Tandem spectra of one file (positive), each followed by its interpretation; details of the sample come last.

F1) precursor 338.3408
95.085 : 28.0 "C7H11+"
97.101 : 39.4 "C7H13+"
100.076 : 13.3 "C5H10NO+"
109.101 : 21.8 "C8H13+"
111.080 : 12.2 "C7H11O+"
111.117 : 23.6 "C8H15+"
114.091 : 22.9 "C6H12NO+"
121.101 : 20.1 "C9H13+"
123.117 : 15.6 "C9H15+"
125.096 : 11.6 "C8H13O+"
128.107 : 18.9 "C7H14NO+"
135.117 : 30.2 "C10H15+"
142.122 : 12.8 "C8H16NO+"
149.132 : 24.9 "C11H17+"
163.148 : 17.0 "C12H19+"
303.304 : 51.0 "C22H39+ (H2O + NH3 lost)"
321.315 : 41.7 "C22H41O+ (NH3 lost)"
338.341 : 100.0 "C22H44NO+ (precursor)"
Likely formula C22H43NO ([M+H]+, ion C22H44NO+). Observed at 29.9 min.

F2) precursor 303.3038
93.070 : 3.0 "C7H9+"
95.086 : 7.7 "C7H11+"
97.101 : 2.2 "C7H13+"
107.086 : 5.0 "C8H11+"
109.101 : 6.6 "C8H13+"
121.101 : 14.4 "C9H13+"
123.117 : 4.4 "C9H15+"
135.117 : 20.9 "C10H15+"
137.132 : 2.4 "C10H17+"
149.132 : 16.2 "C11H17+"
163.148 : 9.8 "C12H19+"
177.164 : 6.2 "C13H21+"
191.179 : 4.5 "C14H23+"
205.195 : 3.4 "C15H25+ (C7H14 lost)"
219.211 : 3.1 "C16H27+ (C6H12 lost)"
233.226 : 3.3 "C17H29+ (C5H10 lost)"
247.242 : 3.9 "C18H31+ (C4H8 lost)"
303.304 : 100.0 "C22H39+ (precursor)"
Ion formula C22H39+; adduct and structure open. Observed at 29.1 min.
Ranked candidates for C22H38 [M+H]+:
CCC=CCC=CCC=CCC=CCCCCCCCCC (in silico) (0.11)
other (0.89)

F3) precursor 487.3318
319.145 : 18.8 "C18H24O3P+"
375.207 : 100.0 "C22H32O3P+"
431.270 : 17.3 "C26H40O3P+ (C4H8 lost)"
Likely formula C30H47O3P ([M+H]+, ion C30H48O3P+). Observed at 29.1 min.
Ranked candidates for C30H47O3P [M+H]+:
CCP(=O)(Oc1ccc(C(C)(C)C)cc1C(C)(C)C)Oc1ccc(C(C)(C)C)cc1C(C)(C)C (in silico) (0.08)
bis(2,4-ditert-butyl-6-methylphenyl) hydrogen phosphite, Cc1cc(C(C)(C)C)cc(C(C)(C)C)c1OP(O)Oc1c(C)cc(C(C)(C)C)cc1C(C)(C)C (0.06)
bis(2,4-ditert-butylphenyl) ethyl phosphite, CCOP(Oc1ccc(C(C)(C)C)cc1C(C)(C)C)Oc1ccc(C(C)(C)C)cc1C(C)(C)C (0.04)
bis(2,6-ditert-butyl-4-methylphenyl) hydrogen phosphite, Cc1cc(C(C)(C)C)c(OP(O)Oc2c(C(C)(C)C)cc(C)cc2C(C)(C)C)c(C(C)(C)C)c1 (0.04)
other (0.78)

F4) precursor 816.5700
95.085 : 13.6 "C7H11+"
97.101 : 8.3 "C7H13+"
109.101 : 11.0 "C8H13+"
111.117 : 4.7 "C8H15+"
121.101 : 7.9 "C9H13+"
123.117 : 6.1 "C9H15+"
135.116 : 8.4 "C10H15+"
149.132 : 3.6
184.073 : 96.6
185.076 : 5.1
264.268 : 4.0 "C18H34N+"
265.252 : 10.5 "C18H33O+"
293.283 : 7.6 "C20H37O+"
339.290 : 5.1 "C21H39O3+"
352.284 : 5.3 "C21H38NO3+"
367.321 : 4.2 "C23H43O3+"
605.549 : 17.1 "C39H73O4+"
631.564 : 100.0 "C41H75O4+"
Level 3: PS 38:2 | C44H82NO10P | [M+H]+. Sum composition; the individual chains are not resolved. Observed at 29.5 min.

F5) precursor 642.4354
91.054 : 100.0 "C7H7+"
95.086 : 3.9
105.033 : 16.9 "C7H5O+"
109.101 : 3.3
111.044 : 17.3 "C6H7O2+"
129.054 : 25.4 "C6H9O3+"
171.080 : 3.8
267.268 : 3.9
413.325 : 7.3 "C24H45O5+"
Likely formula C38H56O7 ([M+NH4]+, ion C38H60NO7+). Observed at 30.4 min.
Ranked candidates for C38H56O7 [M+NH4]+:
CCCCCCCCCCCCCCCCCC(=O)OCC(O)C1OC(c2ccccc2)OC2COC(c3ccccc3)OC21 (0.12)
CC(C)CCCCCCCCCCCCCCC(=O)OCC(O)C1OC(c2ccccc2)OC2COC(c3ccccc3)OC21 (0.04)
other (0.84)

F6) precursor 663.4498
184.073 : 7.7
439.202 : 25.6 "C26H32O4P+"
495.265 : 100.0 "C30H40O4P+"
551.328 : 51.8 "C34H48O4P+"
607.391 : 12.2 "C38H56O4P+ (C4H8 lost)"
Neutral formula C42H63O4P ([M+H]+); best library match Tris(2,4-di-tert-butylphenyl)phosphate, SMILES CC(C)(C)c1ccc(OP(=O)(Oc2ccc(C(C)(C)C)cc2C(C)(C)C)Oc2ccc(C(C)(C)C)cc2C(C)(C)C)c(C(C)(C)C)c1. Stereochemistry is not determined. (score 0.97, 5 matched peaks). Observed at 29.8 min.

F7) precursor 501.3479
333.161 : 11.7 "C19H26O3P+"
389.223 : 100.0 "C23H34O3P+"
445.286 : 28.7 "C27H42O3P+ (C4H8 lost)"
501.348 : 3.2 "C31H50O3P+ (precursor)"
Likely formula C31H49O3P ([M+H]+, ion C31H50O3P+). Observed at 30.6 min.

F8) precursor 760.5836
184.038 : 100.0 "C11H6NO2+"
339.298 : 3.4
496.363 : 5.8
522.398 : 5.7
575.552 : 11.0 "C35H76O3P+"
619.569 : 7.3
742.622 : 31.1
Ion formula C42H83NO8P+; adduct and structure open. Class: Glycerophospholipids. Observed at 29.2 min.

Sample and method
Sample origin: Homo sapiens
Instrument: LTQ Orbitrap Velos
Preparation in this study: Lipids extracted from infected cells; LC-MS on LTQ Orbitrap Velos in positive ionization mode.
Time: 60 h post-infection
Treatment: mock infection
Material: cells
Method: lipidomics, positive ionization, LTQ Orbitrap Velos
Dose: MOI 5
Strain: 2B4
Dataset: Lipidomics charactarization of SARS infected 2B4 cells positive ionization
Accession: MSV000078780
